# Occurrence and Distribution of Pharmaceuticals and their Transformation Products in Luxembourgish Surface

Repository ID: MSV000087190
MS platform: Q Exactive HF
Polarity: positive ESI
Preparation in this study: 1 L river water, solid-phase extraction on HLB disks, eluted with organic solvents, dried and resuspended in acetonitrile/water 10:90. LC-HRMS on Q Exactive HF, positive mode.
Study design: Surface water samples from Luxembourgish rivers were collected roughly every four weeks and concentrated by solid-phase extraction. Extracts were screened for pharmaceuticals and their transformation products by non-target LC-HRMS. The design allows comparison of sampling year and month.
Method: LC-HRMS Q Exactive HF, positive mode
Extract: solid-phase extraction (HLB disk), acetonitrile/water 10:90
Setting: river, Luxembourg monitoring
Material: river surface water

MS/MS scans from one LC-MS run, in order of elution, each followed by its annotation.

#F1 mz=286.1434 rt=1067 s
- 286.1437,55 "C17H20NO3+ precursor"
- 201.0549,100 "C12H9O3+ (*C(=O)C=CC=Cc1ccc2c(c1)OCO2)"
- 173.0599,3 "C11H9O2+ (*C=CC=Cc1ccc2c(c1)OCO2)"
- 135.0442,14 "C8H7O2+ loss of C9H13NO"
- 112.0759,7 "C6H10NO+ (*C(=O)N1CCCCC1)"
- 86.0966,3 "C5H12N+ (*N1CCCCC1)"
- 84.0810,4 "C5H10N+ tetrahydropyridinium (piperidine type)"
- 69.0701,2 "C5H9+"
-> [M+H]+, C17H19NO3, O=C(C=CC=Cc1ccc2c(c1)OCO2)N1CCCCC1, Piperine [level 2]

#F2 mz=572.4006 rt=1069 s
- 469.0334,14
- 468.0303,5
- 441.0018,28
- 439.9990,18
- 267.0027,3
- 175.1332,4
- 169.0262,11
- 131.0705,88 "C6H11O3+"
- 125.0000,13
- 117.0912,22 "C6H13O2+"
- 115.0756,4
- 105.0741,12
- 104.0708,36
- 103.0755,16 "C5H11O2+"
- 73.0285,4
- 59.0494,100 "C3H7O+"
- 58.0654,23
- 57.0338,5 "C3H5O+"
-> Ion formula C27H58NO11+; adduct and structure open. (p = 1.00)

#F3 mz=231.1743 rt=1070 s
- 231.1745,100 "C16H23O+ precursor"
- 213.1640,14 "C16H21+ loss of H2O"
- 213.1277,12
- 203.1795,4 "C15H23+ loss of CO"
- 203.1432,11 "C14H19O+ loss of C2H4"
- 189.1641,5 "C14H21+ loss of C2H2O"
- 189.1276,9 "C13H17O+ loss of C3H6"
- 189.0912,6
- 187.1483,7 "C14H19+ loss of C2H4O"
- 185.1328,18 "C14H17+ loss of C2H6O"
- 175.1120,8 "C12H15O+ loss of C4H8"
- 175.0759,4
- 173.1328,10 "C13H17+ loss of C3H6O"
- 171.1170,17 "C13H15+ loss of C3H8O"
- 161.1327,4 "C12H17+ loss of C4H6O"
- 161.0963,25 "C11H13O+ loss of C5H10"
- 159.1172,6 "C12H15+ loss of C4H8O"
- 157.1015,10 "C12H13+ loss of C4H10O"
- 147.1170,7 "C11H15+ loss of C5H8O"
- 147.0809,4 "C10H11O+ loss of C6H12"
- 145.1014,8 "C11H13+ loss of C5H10O"
- 143.0857,7 "C11H11+ loss of C5H12O"
- 133.1013,9 "C10H13+ loss of C6H10O"
- 131.0856,4 "C10H11+ loss of C6H12O"
- 119.0857,6 "C9H11+ loss of C7H12O"
- 95.0857,4 "C7H11+ loss of C9H12O"
- 69.0700,5 "C5H9+ loss of C11H14O"
- 58.0654,6
-> Ion formula C16H23O+; adduct and structure open. (p = 0.99)

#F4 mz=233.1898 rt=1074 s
- 233.1901,100 "C16H25O+ precursor"
- 215.1796,18 "C16H23+ loss of H2O"
- 215.1434,24
- 205.1587,12 "C14H21O+ loss of C2H4"
- 205.0845,12
- 191.1432,54 "C13H19O+ loss of C3H6"
- 189.1639,13 "C14H21+ loss of C2H4O"
- 187.1483,36 "C14H19+ loss of C2H6O"
- 187.1118,8
- 177.1276,23 "C12H17O+ loss of C4H8"
- 177.0911,9
- 175.1482,14 "C13H19+ loss of C3H6O"
- 173.1327,32 "C13H17+ loss of C3H8O"
- 163.1118,13 "C11H15O+ loss of C5H10"
- 159.1170,25 "C12H15+ loss of C4H10O"
- 147.1169,11 "C11H15+ loss of C5H10O"
- 145.1013,16 "C11H13+ loss of C5H12O"
- 133.1013,16 "C10H13+ loss of C6H12O"
- 131.0856,9 "C10H11+ loss of C6H14O"
- 121.1013,11 "C9H13+ loss of C7H12O"
- 119.0857,25 "C9H11+ loss of C7H14O"
- 113.0963,17 "C7H13O+ loss of C9H12"
- 109.1013,12 "C8H13+ loss of C8H12O"
- 107.0857,9 "C8H11+ loss of C8H14O"
- 106.0370,8
- 105.0700,11 "C8H9+ loss of C8H16O"
- 105.0337,10 "C7H5O+ loss of C9H20"
- 95.0857,20 "C7H11+ loss of C9H14O"
-> Ion formula C16H25O+; adduct and structure open. (p = 1.00)

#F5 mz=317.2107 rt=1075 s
- 317.2110,100 "C20H29O3+ precursor"
- 299.2007,25 "C20H27O2+ loss of H2O"
- 299.1636,20
- 285.1476,8
- 271.2059,21 "C19H27O+ loss of CH2O2"
- 271.1695,13 "C18H23O2+ loss of C2H6O"
- 253.1953,10 "C19H25+ loss of CH2O2 + H2O"
- 229.1584,8 "C16H21O+ loss of C4H8O2"
- 205.1587,9 "C14H21O+ loss of C6H8O2"
- 189.1277,9 "C13H17O+ loss of C7H12O2"
- 173.1326,7 "C13H17+ loss of C7H12O3"
- 163.1119,7 "C11H15O+ loss of C9H14O2"
- 149.0963,49 "C10H13O+ loss of C10H16O2"
- 147.1170,10 "C11H15+ loss of C9H14O3"
- 137.0963,10 "C9H13O+ loss of C11H16O2"
- 135.1168,7 "C10H15+ loss of C10H14O3"
- 135.0806,8 "C9H11O+ loss of C11H18O2"
- 133.1014,9 "C10H13+ loss of C10H16O3"
- 123.1169,9 "C9H15+ loss of C11H14O3"
- 121.1014,10 "C9H13+ loss of C11H16O3"
- 119.0856,9 "C9H11+ loss of C11H18O3"
- 111.0807,7 "C7H11O+"
- 109.1013,19 "C8H13+"
- 107.0856,12 "C8H11+"
- 95.0856,11 "C7H11+"
- 83.0492,15 "C5H7O+"
- 81.0700,10 "C6H9+"
- 69.0700,7 "C5H9+"
-> Ion formula C20H29O3+; adduct and structure open. (p = 1.00)

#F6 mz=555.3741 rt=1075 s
- 131.0704,67 "C6H11O3+"
- 117.0912,8 "C6H13O2+"
- 103.0755,14 "C5H11O2+"
- 85.0650,2
- 59.0494,100 "C3H7O+"
- 57.0337,3
-> Ion formula C27H55O11+; adduct and structure open. (p = 0.96)

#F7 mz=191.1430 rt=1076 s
- 191.1432,100 "C13H19O+ precursor"
- 173.1328,7 "C13H17+ loss of H2O"
- 173.0964,3
- 163.1483,2 "C12H19+ loss of CO"
- 163.1119,3 "C11H15O+ loss of C2H4"
- 163.0757,1
- 149.1326,4 "C11H17+ loss of C2H2O"
- 149.0962,3 "C10H13O+ loss of C3H6"
- 147.1168,3 "C11H15+ loss of C2H4O"
- 145.1014,6 "C11H13+ loss of C2H6O"
- 135.1169,7 "C10H15+ loss of C3H4O"
- 135.0806,3 "C9H11O+ loss of C4H8"
- 133.1013,2 "C10H13+ loss of C3H6O"
- 131.0858,4 "C10H11+ loss of C3H8O"
- 121.1013,6 "C9H13+ loss of C4H6O"
- 121.0648,2 "C8H9O+ loss of C5H10"
- 119.0856,1 "C9H11+ loss of C4H8O"
- 117.0699,1 "C9H9+ loss of C4H10O"
- 109.1013,3 "C8H13+ loss of C5H6O"
- 107.0857,5 "C8H11+ loss of C5H8O"
- 105.0699,2 "C8H9+ loss of C5H10O"
- 97.1013,1 "C7H13+ loss of C6H6O"
- 95.0856,4 "C7H11+ loss of C6H8O"
- 93.0700,3 "C7H9+ loss of C6H10O"
- 91.0543,1 "C7H7+ loss of C6H12O"
- 83.0857,2 "C6H11+ loss of C7H8O"
- 81.0701,2 "C6H9+ loss of C7H10O"
- 69.0701,2 "C5H9+ loss of C8H10O"
-> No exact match. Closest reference: Dihydrojasmonic Acid, CCCCCC1C(=O)CCC1CC(=O)O ([M+H-2H2O]+ 177.1274), shifted by +14.0157 (+CH2). That gives C13H19O+. Probably one more CH2 (methylated form or homolog); the site is not known. The link is tentative. May be an in-source fragment of F4.

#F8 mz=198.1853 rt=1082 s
- 198.1855,73 "C12H24NO+ precursor"
- 156.0891,3
- 97.1014,5 "C7H13+ loss of C5H11NO"
- 84.0890,2
- 83.0857,33 "C6H11+ loss of C6H13NO"
- 81.0702,3
- 69.0700,6 "C5H9+ loss of C7H15NO"
- 60.0447,100 "C2H6NO+ loss of C10H18"
- 57.0702,9 "C4H9+ loss of C8H15NO"
-> Likely formula C12H23NO ([M+H]+, ion C12H24NO+). (p = 0.96)

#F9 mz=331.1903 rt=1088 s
- 331.1885,100 "C20H27O4+ precursor"
- 313.2163,9
- 313.1795,16 "C20H25O3+ loss of H2O"
- 299.1639,7 "C19H23O3+ loss of CH4O"
- 299.0685,6
- 295.1698,4 "C20H23O2+ loss of 2 H2O"
- 285.1851,17 "C19H25O2+ loss of CH2O2"
- 271.1689,8 "C18H23O2+ loss of C2H4O2"
- 267.1748,8 "C19H23O+ loss of CH2O2 + H2O"
- 253.1587,4 "C18H21O+ loss of C2H6O3"
- 239.1799,7 "C18H23+ loss of C2H4O4"
- 221.1538,20 "C14H21O2+ loss of C6H6O2"
- 187.1486,4 "C14H19+ loss of C6H8O4"
- 175.1483,14 "C13H19+ loss of C7H8O4"
- 173.1327,5 "C13H17+ loss of C7H10O4"
- 159.1172,5 "C12H15+ loss of C8H12O4"
- 147.1171,6 "C11H15+ loss of C9H12O4"
- 145.1013,5 "C11H13+ loss of C9H14O4"
- 135.1171,5 "C10H15+ loss of C10H12O4"
- 133.1014,5 "C10H13+ loss of C10H14O4"
- 123.1170,4 "C9H15+"
- 121.1013,6 "C9H13+"
- 119.0857,6 "C9H11+"
- 109.1014,8 "C8H13+"
- 107.0857,6 "C8H11+"
- 105.0701,5 "C8H9+"
- 95.0857,9 "C7H11+"
- 81.0700,5 "C6H9+"
-> Ion formula C20H27O4+; adduct and structure open. (p = 0.99)

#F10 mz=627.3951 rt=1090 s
- 208.0665,3
- 131.0705,87 "C6H11O3+"
- 117.0911,10 "C6H13O2+"
- 103.0756,21 "C5H11O2+"
- 89.0598,3
- 85.0650,4
- 59.0494,100 "C3H7O+"
- 57.0338,4
-> Ion formula C30H59O13+; adduct and structure open. (p = 0.91)

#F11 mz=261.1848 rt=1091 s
- 261.1847,100 "C17H25O2+ precursor"
- 243.1746,11 "C17H23O+ loss of H2O"
- 243.1380,8
- 225.1642,4 "C17H21+ loss of 2 H2O"
- 219.1746,6 "C15H23O+ loss of C2H2O"
- 215.1797,11 "C16H23+ loss of CH2O2"
- 215.1434,6 "C15H19O+ loss of C2H6O"
- 205.1225,5 "C13H17O2+ loss of C4H8"
- 201.1641,13 "C15H21+ loss of C2H4O2"
- 201.1276,7 "C14H17O+ loss of C3H8O"
- 191.1072,4 "C12H15O2+ loss of C5H10"
- 187.1483,6 "C14H19+ loss of C3H6O2"
- 187.1122,3 "C13H15O+ loss of C4H10O"
- 173.1327,7 "C13H17+ loss of C4H8O2"
- 173.0964,4 "C12H13O+ loss of C5H12O"
- 161.1328,4 "C12H17+ loss of C5H8O2"
- 159.1170,7 "C12H15+ loss of C5H10O2"
- 149.1326,5 "C11H17+ loss of C6H8O2"
- 147.1170,4 "C11H15+ loss of C6H10O2"
- 145.1015,7 "C11H13+ loss of C6H12O2"
- 133.1014,4 "C10H13+ loss of C7H12O2"
- 121.1013,7 "C9H13+ loss of C8H12O2"
- 119.0859,4 "C9H11+ loss of C8H14O2"
- 109.1014,6 "C8H13+ loss of C9H12O2"
- 107.0856,7 "C8H11+ loss of C9H14O2"
- 95.0857,7 "C7H11+ loss of C10H14O2"
- 93.0701,4 "C7H9+ loss of C10H16O2"
- 81.0700,4 "C6H9+ loss of C11H16O2"
-> Ion formula C17H25O2+; adduct and structure open. (p = 0.99)

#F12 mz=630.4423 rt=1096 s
- 189.1124,2
- 175.1331,3
- 131.0704,100 "C6H11O3+"
- 117.0911,19 "C6H13O2+"
- 115.0755,3
- 103.0755,17 "C5H11O2+"
- 59.0494,97 "C3H7O+"
- 57.0338,4
-> Likely formula C30H60O12 ([M+NH4]+, ion C30H64NO12+). (p = 0.96).
Structure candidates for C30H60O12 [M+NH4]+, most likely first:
  CC(O)COC(C)COC(C)COC(C)COC(C)COC(C)COC(C)COC(C)COC(C)COC(C)C(=O)O (in silico) (0.11)
  CC(O)COC(C)COC(C)COC(C)COC(C)COC(C)COC(C)COC(C)COC(C)COCCC(=O)O (0.04)
  none of these (0.85)

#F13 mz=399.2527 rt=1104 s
- 381.2441,4
- 381.2254,4
- 381.2018,5
- 341.2307,4
- 229.1226,11 "C15H17O2+ loss of C10H18O2"
- 211.1126,6 "C15H15O+ loss of C10H20O3"
- 201.1276,15 "C14H17O+ loss of C11H18O3"
- 183.1172,4 "C14H15+"
- 173.1326,6 "C13H17+"
- 173.0965,18 "C12H13O+"
- 159.0808,8 "C11H11O+"
- 157.1016,4
- 155.1068,4
- 147.0807,6 "C10H11O+"
- 145.1015,4 "C11H13+"
- 137.0965,6 "C9H13O+"
- 135.0806,3
- 133.1013,3
- 131.0857,3
- 127.1119,4
- 121.1013,4
- 119.0856,7 "C9H11+"
- 109.1014,100 "C8H13+"
- 107.0860,4
- 95.0856,4
- 95.0494,9 "C6H7O+"
- 81.0701,4
- 67.0544,5 "C5H7+"
-> Ion formula C25H35O4+; adduct and structure open. Likely class: Prenol lipids. (p = 0.97)

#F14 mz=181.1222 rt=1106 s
- 181.1225,100 "C11H17O2+ precursor"
- 166.0782,2
- 163.1119,13 "C11H15O+ loss of H2O"
- 163.0392,13
- 153.1275,10 "C10H17O+ loss of CO"
- 149.0235,24
- 145.1011,3 "C11H13+ loss of 2 H2O"
- 139.0755,8 "C8H11O2+ loss of C3H6"
- 137.1327,5 "C10H17+ loss of CO2"
- 135.1169,44 "C10H15+ loss of CH2O2"
- 135.0805,2 "C9H11O+ loss of C2H6O"
- 125.0963,2 "C8H13O+ loss of C3H4O"
- 125.0599,20 "C7H9O2+ loss of C4H8"
- 121.1013,18 "C9H13+ loss of C2H4O2"
- 121.0649,3 "C8H9O+ loss of C3H8O"
- 111.0805,3 "C7H11O+ loss of C4H6O"
- 109.1013,6 "C8H13+ loss of C3H4O2"
- 107.0856,11 "C8H11+ loss of C3H6O2"
- 97.0650,3 "C6H9O+ loss of C5H8O"
- 95.0857,12 "C7H11+ loss of C4H6O2"
- 93.0700,8 "C7H9+ loss of C4H8O2"
- 84.9598,3
- 83.0857,16 "C6H11+ loss of C5H6O2"
- 81.0700,6 "C6H9+ loss of C5H8O2"
- 79.0543,2 "C6H7+ loss of C5H10O2"
- 69.0700,4 "C5H9+ loss of C6H8O2"
- 57.0701,11 "C4H9+ loss of C7H8O2"
- 55.0546,2 "C4H7+ loss of C7H10O2"
-> Likely formula C11H16O2 ([M+H]+, ion C11H17O2+). (p = 0.97)

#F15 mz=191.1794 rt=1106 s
- 191.1796,66 "C14H23+ precursor"
- 173.1327,7
- 173.0964,5
- 163.1484,3
- 163.1116,4
- 149.1327,19 "C11H17+ loss of C3H6"
- 149.0962,5
- 147.1170,5 "C11H15+ loss of C3H8"
- 145.1014,10
- 135.1170,100 "C10H15+ loss of C4H8"
- 135.0806,5
- 133.1014,3
- 131.0857,7
- 123.1169,2
- 121.1013,34 "C9H13+ loss of C5H10"
- 121.0650,3
- 119.0857,5 "C9H11+ loss of C5H12"
- 109.1014,10 "C8H13+ loss of C6H10"
- 107.0857,18 "C8H11+ loss of C6H12"
- 105.0701,4 "C8H9+ loss of C6H14"
- 97.1014,4 "C7H13+ loss of C7H10"
- 95.0857,10 "C7H11+ loss of C7H12"
- 93.0701,7 "C7H9+ loss of C7H14"
- 83.0856,17 "C6H11+ loss of C8H12"
- 81.0700,4 "C6H9+ loss of C8H14"
- 69.0700,7 "C5H9+ loss of C9H14"
- 57.0702,3
- 55.0544,2
-> Ion formula C14H23+; adduct and structure open. (p = 1.00)

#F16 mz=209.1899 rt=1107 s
- 209.1902,100 "C14H25O+ precursor"
- 194.0726,3
- 191.1797,5 "C14H23+ loss of H2O"
- 191.1431,5
- 181.1015,8
- 167.1433,5 "C11H19O+ loss of C3H6"
- 167.0858,4
- 163.1482,6 "C12H19+ loss of C2H6O"
- 153.1276,22 "C10H17O+ loss of C4H8"
- 151.1484,3 "C11H19+ loss of C3H6O"
- 149.1326,9 "C11H17+ loss of C3H8O"
- 139.1118,7 "C9H15O+ loss of C5H10"
- 135.1170,16 "C10H15+ loss of C4H10O"
- 125.0962,13 "C8H13O+ loss of C6H12"
- 123.1170,4 "C9H15+ loss of C5H10O"
- 121.1013,9 "C9H13+ loss of C5H12O"
- 111.0806,5 "C7H11O+ loss of C7H14"
- 109.1014,10 "C8H13+ loss of C6H12O"
- 107.0856,8 "C8H11+ loss of C6H14O"
- 97.1014,4 "C7H13+ loss of C7H12O"
- 97.0650,4 "C6H9O+ loss of C8H16"
- 95.0857,20 "C7H11+ loss of C7H14O"
- 85.1013,4 "C6H13+ loss of C8H12O"
- 83.0856,8 "C6H11+ loss of C8H14O"
- 81.0700,5 "C6H9+ loss of C8H16O"
- 69.0700,4 "C5H9+ loss of C9H16O"
- 59.0494,4 "C3H7O+ loss of C11H18"
- 57.0701,7 "C4H9+ loss of C10H16O"
-> Ion formula C14H25O+; adduct and structure open. (p = 1.00)

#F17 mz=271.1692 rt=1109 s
- 271.1692,100 "C18H23O2+ precursor"
- 256.1205,2
- 253.1951,5
- 253.1591,9 "C18H21O+ loss of H2O"
- 243.1746,70 "C17H23O+ loss of CO"
- 243.1497,6
- 229.1590,6 "C16H21O+ loss of C2H2O"
- 229.1228,3 "C15H17O2+ loss of C3H6"
- 228.1260,5
- 226.1230,9
- 225.1641,9 "C17H21+ loss of CH2O2"
- 215.1072,5 "C14H15O2+ loss of C4H8"
- 211.1483,9 "C16H19+ loss of C2H4O2"
- 211.1120,3 "C15H15O+ loss of C3H8O"
- 205.1955,4
- 201.0915,5 "C13H13O2+ loss of C5H10"
- 197.1330,4 "C15H17+ loss of C3H6O2"
- 185.1330,2
- 183.1172,4 "C14H15+ loss of C4H8O2"
- 173.0967,3 "C12H13O+ loss of C6H10O"
- 171.1172,4 "C13H15+ loss of C5H8O2"
- 169.1017,3 "C13H13+ loss of C5H10O2"
- 159.1170,3 "C12H15+ loss of C6H8O2"
- 157.1016,4 "C12H13+ loss of C6H10O2"
- 145.1013,4 "C11H13+ loss of C7H10O2"
- 133.1013,3 "C10H13+ loss of C8H10O2"
- 109.1013,3 "C8H13+ loss of C10H10O2"
- 95.0857,4 "C7H11+ loss of C11H12O2"
-> Ion formula C18H23O2+; adduct and structure open. (p = 0.99)

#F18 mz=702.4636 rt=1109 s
- 175.1333,3
- 131.0705,100 "C6H11O3+"
- 117.0912,10 "C6H13O2+"
- 115.0756,2
- 103.0756,17 "C5H11O2+"
- 59.0494,82 "C3H7O+"
- 57.0338,3
-> Likely formula C33H64O14 ([M+NH4]+, ion C33H68NO14+). (p = 0.91)

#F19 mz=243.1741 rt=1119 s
- 243.1750,100 "C17H23O+ precursor"
- 225.1641,7 "C17H21+ loss of H2O"
- 225.1280,5
- 215.1800,2 "C16H23+ loss of CO"
- 215.1437,4 "C15H19O+ loss of C2H4"
- 213.1641,19 "C16H21+ loss of CH2O"
- 201.1639,3 "C15H21+ loss of C2H2O"
- 201.1278,8 "C14H17O+ loss of C3H6"
- 199.1485,2 "C15H19+ loss of C2H4O"
- 197.1327,6 "C15H17+ loss of C2H6O"
- 187.1483,3 "C14H19+ loss of C3H4O"
- 187.1122,9 "C13H15O+ loss of C4H8"
- 186.1407,2
- 185.1329,5 "C14H17+ loss of C3H6O"
- 183.1173,7 "C14H15+ loss of C3H8O"
- 173.1327,2 "C13H17+ loss of C4H6O"
- 173.0963,2 "C12H13O+ loss of C5H10"
- 171.1172,5 "C13H15+ loss of C4H8O"
- 169.1018,3 "C13H13+ loss of C4H10O"
- 159.1172,4 "C12H15+ loss of C5H8O"
- 157.1016,3 "C12H13+ loss of C5H10O"
- 145.1014,2 "C11H13+ loss of C6H10O"
- 143.0857,2 "C11H11+ loss of C6H12O"
- 123.1170,2 "C9H15+ loss of C8H8O"
- 109.1013,2 "C8H13+ loss of C9H10O"
- 95.0857,3 "C7H11+ loss of C10H12O"
- 83.0857,2 "C6H11+ loss of C11H12O"
- 57.0702,5 "C4H9+ loss of C13H14O"
-> Ion formula C17H23O+; adduct and structure open. (p = 1.00)

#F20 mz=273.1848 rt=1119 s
- 273.1844,70 "C18H25O2+ precursor"
- 255.1745,20 "C18H23O+ loss of H2O"
- 255.1384,4
- 245.1906,5 "C17H25O+ loss of CO"
- 243.1746,17 "C17H23O+ loss of CH2O"
- 237.1639,2
- 227.1797,100 "C17H23+ loss of CH2O2"
- 225.1641,3
- 217.1227,5 "C14H17O2+ loss of C4H8"
- 215.1430,3
- 213.1642,4
- 213.1278,2
- 199.1483,2
- 197.1328,3
- 189.1277,6 "C13H17O+ loss of C5H8O"
- 187.1122,4
- 185.1326,2
- 171.1171,3
- 159.1170,2
- 157.1014,9 "C12H13+ loss of C6H12O2"
-> Ion formula C18H25O2+; adduct and structure open. (p = 1.00)
